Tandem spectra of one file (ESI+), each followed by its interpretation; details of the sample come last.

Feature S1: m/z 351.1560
70.0660 30 C4H8N+
72.0817 26 C4H10N+
84.0451 37 C4H6NO+
84.0817 9 C5H10N+
101.0602 4 C5H9O2+
107.0498 81 C7H7O+
108.0532 7
116.0712 79 C5H10NO2+
120.0813 7 C8H10N+
128.0708 5 C6H10NO2+
181.0980 11 C9H13N2O2+
209.0926 9 C10H13N2O3+
227.1033 100 C10H15N2O4+
228.1064 13
239.1037 5 C11H15N2O4+
245.1135 12
264.1243 19 C14H18NO4+ loss of C3H5NO2
267.1348 9 C13H19N2O4+ loss of C4H4O2
333.1444 23
334.1506 9
335.1968 5
351.1563 28 precursor
ID: Tentative composition C17H23N2O6+. (p = 0.65). RT 1.7 min.

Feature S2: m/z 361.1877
70.0660 10 C4H8N+
81.0342 5 C5H5O+
85.0291 14 C4H5O2+
86.0970 10 C5H12N+
91.0549 13 C7H7+
97.0291 9 C5H5O2+
98.0970 14 C6H12N+
107.0497 75 C7H7O+
110.0719 100 C5H8N3+
121.0652 5 C8H9O+
127.0394 12 C6H7O3+
137.0599 20 C8H9O2+
163.0609 5
164.0638 5
209.1402 5 C10H17N4O+
237.1357 4 C11H17N4O2+
255.1456 51 C11H19N4O3+
256.1502 5
316.1748 5
317.1165 11
343.1302 5
361.1851 33 precursor
ID: C18H25N4O4+; most likely C18H24N4O4 as [M+H]+. No structure assigned. Likely class: Carboxylic acids and derivatives. (p = 0.93). RT 1.7 min.

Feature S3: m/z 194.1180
70.0660 4 C4H8N+
79.0550 2 C6H7+
84.0816 7 C5H10N+
89.0605 3
98.0608 7 C5H8NO+ loss of C6H8O
107.0498 3 C7H7O+ loss of C4H9NO
122.0607 3 C7H8NO+ loss of C4H8O
124.0398 2 C6H6NO2+ loss of C5H10
133.0527 2
134.0605 3 C8H8NO+ loss of C3H8O
135.0448 3 C8H7O2+ loss of C3H9N
136.0762 4 C8H10NO+ loss of C3H6O
148.0762 3 C9H10NO+ loss of C2H6O
148.1125 19 C10H14N+ loss of CH2O2
149.1170 3
152.0716 2 C8H10NO2+ loss of C3H6
166.0868 2 C9H12NO2+ loss of C2H4
167.1184 1
176.0712 4
176.1075 13 C11H14NO+ loss of H2O
177.1112 1
194.1182 100 precursor
ID: C11H16NO2+; most likely C11H15NO2 as [M+H]+. No structure assigned. (p = 0.95). RT 1.7 min.
Possible structures for C11H15NO2 [M+H]+ (probability): N,N-Dimethyl-phenylalanine, CN(C)C(Cc1ccccc1)C(=O)O (13%) | other (87%)

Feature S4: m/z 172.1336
69.0343 7 C4H5O+
70.0660 13 C4H8N+
71.0499 5 C4H7O+
72.0451 8 C3H6NO+
81.0342 6 C5H5O+ loss of C4H13NO
81.0706 8 C6H9+ loss of C3H9NO2
84.0815 100 C5H10N+ loss of C4H8O2
85.0292 5 C4H5O2+ loss of C5H13N
85.0848 10
86.0970 10 C5H12N+ loss of C4H6O2
89.0718 5
95.0499 5 C6H7O+ loss of C3H11NO
95.0610 9
98.0608 12 C5H8NO+ loss of C4H10O
111.0446 7
112.0763 7 C6H10NO+ loss of C3H8O
126.0555 29
126.0918 15 C7H12NO+ loss of C2H6O
148.9776 6
154.0867 14
155.0703 6
172.1336 46 precursor
ID: The ion is C9H18NO2+. (p = 1.00). RT 1.7 min.

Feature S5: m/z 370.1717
69.0343 20 C4H5O+
70.0660 94
81.0342 7 C5H5O+
85.0292 71 C4H5O2+
86.0608 8
97.0290 21 C5H5O2+
99.0446 22 C5H7O2+
101.0240 9 C4H5O3+
103.0398 68 C4H7O3+
107.0496 31 C7H7O+
109.0290 19 C6H5O2+
121.0654 8 C8H9O+
123.0444 53 C7H7O2+
127.0396 100 C6H7O3+
137.0598 9 C8H9O2+
145.0502 46 C6H9O4+
163.0609 46 C6H11O5+
245.0665 10
299.0934 11
307.1028 27
352.1382 19
353.1726 23
ID: The ion is C14H28NO10+. (p = 0.99). RT 1.7 min.

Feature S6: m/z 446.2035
69.0344 13 C4H5O+
72.0817 7 C4H10N+
81.0343 4 C5H5O+
84.0813 5 C5H10N+
85.0292 29 C4H5O2+
86.0974 6 C5H12N+
87.0447 4
97.0292 5 C5H5O2+
105.0706 72 C8H9+
106.0741 7
122.0973 4
127.0396 11 C6H7O3+
129.1025 9
134.0970 35 C9H12N+
135.1004 5
200.1077 4
248.1292 17 C14H18NO3+
266.1395 100 C14H20NO4+
267.1430 19
428.1932 72 C20H30NO9+ loss of H2O
429.1966 20
446.2032 46 precursor
ID: The ion is C20H32NO10+. Likely class: Organooxygen compounds. (p = 0.99). RT 1.7 min.

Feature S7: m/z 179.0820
55.0188 31 C3H3O+
69.0344 4
72.0453 8 C3H6NO+
79.0551 10 C6H7+
80.0503 6 C5H6N+ loss of C4H5NO2
85.0292 9 C4H5O2+ loss of C5H6N2
106.0658 34 C7H8N+ loss of C2H3NO2
107.0691 4
108.0451 41 C6H6NO+ loss of C3H5NO
109.0484 4
122.0606 5 C7H8NO+ loss of C2H3NO
127.0394 4
134.0606 100 C8H8NO+ loss of CH3NO
134.0972 4
135.0639 14
136.0762 33 C8H10NO+ loss of HNCO
150.0555 4 C8H8NO2+ loss of CH3N
151.0869 7 C8H11N2O+ loss of CO
152.0711 9 C8H10NO2+ loss of HCN
162.0554 18 C9H8NO2+ loss of NH3
162.0766 4
179.0819 13 precursor
ID: The ion is C9H11N2O2+. (p = 0.99). RT 1.8 min.

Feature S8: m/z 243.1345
81.0342 4
84.0452 85 C4H6NO+
85.0485 4
86.0972 100 C5H12N+
87.1004 7
107.0499 4
113.0604 4
129.0662 5 C5H9N2O2+
132.1024 53 C6H14NO2+
133.1060 4
137.0601 4
140.0472 9
141.0656 4
155.0706 11
181.0503 9
197.1291 45 C10H17N2O2+ loss of CH2O2
198.1331 6
207.0656 3
225.1234 4
226.1084 5
226.1446 4
243.1360 20 precursor
ID: Level 3: related to the [M+H]+ ion of Pyroglutamylvaline, CC(C)C(NC(=O)C1CCC(=O)N1)C(=O)O, with +CH2 (+14.0157 Da). Likely C11H18N2O4, observed as [M+H]+. The scaffold is a hypothesis. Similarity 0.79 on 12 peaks. RT 1.8 min.

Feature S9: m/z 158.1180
69.0343 4 C4H5O+ loss of C4H11NO
70.0660 33 C4H8N+ loss of C4H8O2
71.0500 23 C4H7O+ loss of C4H9NO
72.0453 5 C3H6NO+ loss of C5H10O
72.0816 10 C4H10N+ loss of C4H6O2
81.0707 5 C6H9+ loss of C2H7NO2
84.0816 6 C5H10N+ loss of C3H6O2
86.0608 54 C4H8NO+ loss of C4H8O
87.0686 58
88.0765 14 C4H10NO+ loss of C4H6O
95.0863 4
96.0816 7 C6H10N+ loss of C2H6O2
98.0608 7 C5H8NO+ loss of C3H8O
98.0972 100 C6H12N+ loss of C2H4O2
99.1004 11
112.0763 18 C6H10NO+ loss of C2H6O
112.1126 4
122.0971 6 C8H12N+ loss of 2 H2O
140.0709 6
140.1074 41 C8H14NO+ loss of H2O
141.1111 6
158.1180 96 precursor
ID: C8H16NO2+; most likely C8H15NO2 as [M+H]+. No structure assigned. (p = 0.74). RT 1.8 min.

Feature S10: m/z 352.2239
72.0816 67 C4H10N+
85.0292 6 C4H5O2+
86.0609 10 C4H8NO+
91.0551 10 C7H7+
101.0239 8 C4H5O3+
107.0498 5 C7H7O+
112.1128 7 C7H14N+
120.0814 10 C8H10N+
127.0393 4 C6H7O3+
129.1392 7 C7H17N2+
179.0709 4 C10H11O3+
191.1183 7 C11H15N2O+
204.1030 5 C12H14NO2+
218.1187 5 C13H16NO2+
228.1030 4
246.1131 7
264.1240 46 C14H18NO4+ loss of C4H12N2
265.1272 10
281.1510 8 C14H21N2O4+ loss of C4H9N
335.1965 13
336.2002 5
352.2242 100 precursor
ID: C18H30N3O4+; most likely C18H29N3O4 as [M+H]+. No structure assigned. (p = 0.98). RT 1.8 min.

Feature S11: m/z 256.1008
56.0505 8 C3H6N+
61.0116 4 C2H5S+
70.0659 3
79.0549 1
81.0341 2
84.0815 2
102.0557 6 C4H8NO2+
104.0535 27 C4H10NS+
105.0569 2
107.0498 100 C7H7O+
108.0529 12
114.0555 2
122.0604 2
124.0761 2
133.0323 25 C5H9O2S+
150.0587 68 C5H12NO2S+
151.0623 6
151.0869 2
178.0861 1
180.0659 1
210.1128 2
238.1065 3
ID: C12H18NO3S+; most likely C12H17NO3S as [M+H]+. No structure assigned. Likely class: Carboxylic acids and derivatives. (p = 0.99). RT 1.8 min.
Possible structures for C12H17NO3S [M+H]+ (probability): CSCCC(NCc1ccccc1O)C(=O)O (30%) | CSCCC(NCc1ccc(O)cc1)C(=O)O (4%) | other (66%)

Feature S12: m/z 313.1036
55.0187 8 C3H3O+
69.0342 5 C4H5O+
70.0660 14 C4H8N+
71.0694 5
72.0815 7 C4H10N+
85.0290 5 C4H5O2+
87.0447 2
97.0292 16 C5H5O2+
107.0498 8 C7H7O+
115.0394 15 C5H7O3+
116.0710 8 C5H10NO2+
134.0970 16 C9H12N+
137.0602 5 C8H9O2+
139.0507 100 C6H7N2O2+
140.0348 48 C6H6NO3+
140.0538 11
214.1269 4
273.0956 8
295.1351 2
295.1654 4
296.1137 2
313.0990 27
ID: C13H17N2O7+; most likely C13H16N2O7 as [M+H]+. No structure assigned. (p = 0.95). RT 1.8 min.

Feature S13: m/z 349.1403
85.0292 11 C4H5O2+
118.0656 13 C8H8N+
130.0656 28 C9H8N+
132.0813 13 C9H10N+
144.0812 35 C10H10N+
146.0605 54 C9H8NO+
156.0812 37 C11H10N+
168.0812 18 C12H10N+
170.0603 15 C11H8NO+
183.0921 13 C12H11N2+
184.0763 7 C12H10NO+
188.0712 48 C11H10NO2+
202.0872 12 C12H12NO2+
218.0664 8 C8H12NO6+
229.0978 52 C13H13N2O2+
230.0816 7 C13H12NO3+
258.1133 13 C15H16NO3+ loss of C2H5NO3
276.1239 20 C15H18NO4+ loss of C2H3NO2
331.1299 15
332.1127 33
333.1175 7
349.1404 100 precursor
ID: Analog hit: 1-beta-D-Glucopyranosyl-L-tryptophan | NC(Cc1cn(C2OC(CO)C(O)C(O)C2O)c2ccccc12)C(=O)O | [M+H]+ | delta -18.0106 | -H2O. That gives C17H21N2O6+. Suggests water lost: an anhydro form, or an in-source dehydration ion of the same compound. The link is tentative. RT 1.8 min.

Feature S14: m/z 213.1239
56.0502 5 C3H6N+
61.0293 8 C2H5O2+
70.0660 30 C4H8N+
82.0659 15 C5H8N+
86.0608 20 C4H8NO+
88.0765 5 C4H10NO+
123.0926 6 C7H11N2+ loss of C3H6O3
125.1079 10 C7H13N2+ loss of C3H4O3
135.0922 53 C8H11N2+ loss of C2H6O3
136.0952 5
140.0709 9 C7H10NO2+ loss of C3H7NO
147.0923 10 C9H11N2+ loss of CH6O3
149.1079 42 C9H13N2+ loss of CH2O2 + H2O
151.0871 13 C8H11N2O+ loss of C2H6O2
165.1032 7 C9H13N2O+ loss of CH4O2
168.1024 34 C9H14NO2+ loss of CH3NO
177.1029 79 C10H13N2O+ loss of 2 H2O
178.1061 12
195.1134 46 C10H15N2O2+ loss of H2O
196.0978 48 C10H14NO3+ loss of NH3
196.1164 6
213.1240 100 precursor
ID: The ion is C10H17N2O3+. (p = 0.99). RT 1.8 min.

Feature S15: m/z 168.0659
79.0549 6 C6H7+ loss of C2H3NO3
81.0708 6 C6H9+ loss of C2HNO3
106.0658 8 C7H8N+ loss of CH2O3
108.0452 7 C6H6NO+ loss of C2H4O2
108.0815 9
109.0292 7 C6H5O2+ loss of C2H5NO
109.0656 5 C7H9O+ loss of CHNO2
111.0449 6 C6H7O2+ loss of C2H3NO
111.0811 46
122.0607 13 C7H8NO+ loss of CH2O2
122.0971 25
124.0399 51 C6H6NO2+ loss of C2H4O
126.0556 15 C6H8NO2+ loss of C2H2O
126.0919 18
127.0394 10 C6H7O3+ loss of C2H3N
132.0449 17 C8H6NO+ loss of 2 H2O
133.0764 5
140.0347 6 C6H6NO3+ loss of C2H4
150.0555 33 C8H8NO2+ loss of H2O
150.0918 31
151.0863 23
168.0661 100 precursor
ID: The ion is C8H10NO3+. (p = 1.00). RT 1.8 min.

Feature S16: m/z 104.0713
58.0661 16 C3H8N+ loss of CH2O2
60.0817 35 C3H10N+ loss of CO2
68.0503 3
69.0343 22 C4H5O+ loss of H2O + NH3
79.0550 2
86.0608 34 C4H8NO+ loss of H2O
87.0448 100 C4H7O2+ loss of NH3
88.0481 7
104.0715 10 precursor
ID: C4H10NO2+; most likely C4H9NO2 as [M+H]+. No structure assigned. (p = 0.93). RT 1.8 min.
Possible structures for C4H9NO2 [M+H]+ (probability): gamma-Aminobutyric acid, NCCCC(=O)O (36%) | other (64%)

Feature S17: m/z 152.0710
71.0500 4 C4H7O+ loss of C4H3NO
79.0551 8 C6H7+ loss of C2H3NO2
81.0707 8 C6H9+ loss of C2HNO2
91.0549 6 C7H7+ loss of CH3NO2
93.0707 5 C7H9+ loss of CHNO2
96.0816 15 C6H10N+ loss of C2O2
106.0659 4
107.0499 5 C7H7O+ loss of CH3NO
107.0611 7
107.0864 4
108.0450 25 C6H6NO+ loss of C2H4O
109.1018 4
110.0607 6 C6H8NO+ loss of C2H2O
124.0762 100 C7H10NO+ loss of CO
125.0714 23
125.0797 12
126.0555 10 C6H8NO2+ loss of C2H2
134.0605 9 C8H8NO+ loss of H2O
135.0558 7
135.0921 9
136.0398 67 C7H6NO2+ loss of CH4
152.0710 73 precursor
ID: The ion is C8H10NO2+. (p = 0.99). RT 1.8 min.

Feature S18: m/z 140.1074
67.0551 50 C5H7+ loss of C3H7NO
70.0660 69 C4H8N+ loss of C4H6O
71.0500 100 C4H7O+ loss of C4H7N
81.0343 37 C5H5O+ loss of C3H9N
81.0707 27 C6H9+ loss of C2H5NO
82.0659 25 C5H8N+ loss of C3H6O
94.0659 47 C6H8N+ loss of C2H6O
95.0499 90 C6H7O+ loss of C2H7N
95.0863 41 C7H11+ loss of CH3NO
96.0815 21 C6H10N+ loss of C2H4O
97.0655 20 C6H9O+ loss of C2H5N
98.0609 27 C5H8NO+ loss of C3H6
98.0972 28 C6H12N+ loss of C2H2O
112.0762 34 C6H10NO+ loss of C2H4
113.0604 24
116.9727 31
122.0607 91
122.0969 25 C8H12N+ loss of H2O
123.0450 32
123.0561 30
123.0925 21
140.1074 99 precursor
ID: The ion is C8H14NO+. (p = 0.99). RT 1.8 min.

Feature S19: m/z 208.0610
81.0343 10 C5H5O+
84.9604 14
87.0448 18 C4H7O2+
91.0549 10 C7H7+
95.0498 8 C6H7O+
107.0499 12 C7H7O+
109.0654 11 C7H9O+ loss of C3HNO3
121.0654 27 C8H9O+ loss of C2HNO3
122.0972 10
123.0557 11
137.0604 37 C8H9O2+ loss of C2HNO2
149.0717 8
162.0557 10 C9H8NO2+ loss of CH2O2
162.0919 16
164.0707 11 C9H10NO2+ loss of CO2
180.0661 80 C9H10NO3+ loss of CO
180.1012 9
181.0693 10
190.0497 11
190.0869 25
191.0831 10
208.0613 100 precursor
ID: The ion is C10H10NO4+. (p = 0.99). RT 1.8 min.

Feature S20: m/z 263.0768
55.0186 10 C3H3O+
69.0343 22 C4H5O+
70.0659 7
73.0292 16 C3H5O2+
81.0343 18 C5H5O+
85.0292 70 C4H5O2+
87.0449 8 C4H7O2+
97.0293 22 C5H5O2+
99.0447 9 C5H7O2+
101.0241 100 C4H5O3+
102.0275 4
107.0498 13 C7H7O+
109.0291 14 C6H5O2+
111.0449 3
119.0344 9 C4H7O4+
127.0396 38 C6H7O3+
145.0501 15 C6H9O4+
186.1161 4
217.0972 3
245.0670 4
245.1291 73
246.1318 9
ID: The ion is C10H15O8+. (p = 1.00). RT 1.8 min.

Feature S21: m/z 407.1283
55.0187 2
70.0660 12 C4H8N+
74.0067 5 C2H4NS+
84.0453 2
92.0173 20 C2H6NOS+
98.0606 6 C5H8NO+
107.0498 86 C7H7O+
108.0529 6
112.0400 9 C5H6NO2+
116.0712 2
126.0555 5 C6H8NO2+
130.0505 69 C5H8NO3+
145.0612 8 C5H9N2O3+
177.0334 24 C5H9N2O3S+
178.0176 32 C5H8NO4S+
195.0441 100 C5H11N2O4S+
196.0465 5
213.1240 8 C10H17N2O3+
251.0645 4
301.0862 38 C12H17N2O5S+
302.0877 6
407.1280 12 precursor
ID: C19H23N2O6S+; most likely C19H22N2O6S as [M+H]+. No structure assigned. Likely class: Carboxylic acids and derivatives. (p = 0.94). RT 1.9 min.

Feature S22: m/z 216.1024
81.0342 2
84.0452 2
91.0549 3
93.0706 7 C7H9+
96.0451 26 C5H6NO+
97.0484 2
103.0548 3
107.0498 2
110.0606 2
111.0446 2
121.0654 100 C8H9O+ loss of C5H5NO
122.0687 12
155.0709 2
156.0661 4
173.0818 1
175.0874 1
198.1134 1
216.1029 18 precursor
ID: The ion is C13H14NO2+. (p = 0.91). RT 1.9 min.

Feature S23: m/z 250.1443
72.0819 2
84.0816 22 C5H10N+
85.0851 2
89.0606 3
98.9850 48
101.0605 2
107.0498 100 C7H7O+
108.0532 9
116.9954 3
144.1024 85 C7H14NO2+
145.1060 9
161.0715 2
173.0717 4
174.9924 3
187.0873 2
203.1185 11
204.1023 2
206.0818 19 C11H12NO3+ loss of C3H8
215.0826 4
232.0981 2
233.0932 6
250.1441 19 precursor
ID: The ion is C14H20NO3+. (p = 0.99). RT 1.9 min.

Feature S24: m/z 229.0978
70.0660 21 C4H8N+
81.0343 10 C5H5O+
86.0608 14 C4H8NO+
86.0972 41
98.0608 20 C5H8NO+
100.0765 9
116.0712 59
127.0395 9
135.0810 25 C9H11O+ loss of C4H2N2O
137.0602 26 C8H9O2+ loss of C5H4N2
142.0868 15
156.0812 74 C11H10N+ loss of C2H3NO2
157.0852 11
167.0710 12
168.0814 30 C12H10N+ loss of CH3NO2
183.0924 52 C12H11N2+ loss of CH2O2
184.0969 15
194.0819 12
202.0983 22
212.0922 9
213.0768 18
229.0979 100 precursor
ID: Tentative composition C13H13N2O2+. (p = 0.79). RT 1.9 min.

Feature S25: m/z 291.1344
70.0659 16 C4H8N+
86.0608 21 C4H8NO+
93.0706 6 C7H9+
98.9848 4
107.0498 13 C7H7O+
112.0762 5 C6H10NO+
114.0918 22 C6H12NO+
121.0653 13 C8H9O+
123.0446 5 C7H7O2+
132.0659 18 C5H10NO3+
134.0606 6 C8H8NO+
137.0601 5 C8H9O2+
152.0707 24 C8H10NO2+
163.0762 6 C10H11O2+
166.0867 4 C9H12NO2+
181.0979 5 C9H13N2O2+
186.1132 4 C9H16NO3+
245.1292 23 C14H17N2O2+ loss of CH2O2
273.1257 27 C15H17N2O3+ loss of H2O
274.1208 4
274.1475 5
291.1347 100 precursor
ID: The ion is C15H19N2O4+. (p = 0.98). RT 1.9 min.

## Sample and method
Sample origin: Cyrtopodium glutiniferum
Mass spectrometer: Q Exactive Plus
Preparation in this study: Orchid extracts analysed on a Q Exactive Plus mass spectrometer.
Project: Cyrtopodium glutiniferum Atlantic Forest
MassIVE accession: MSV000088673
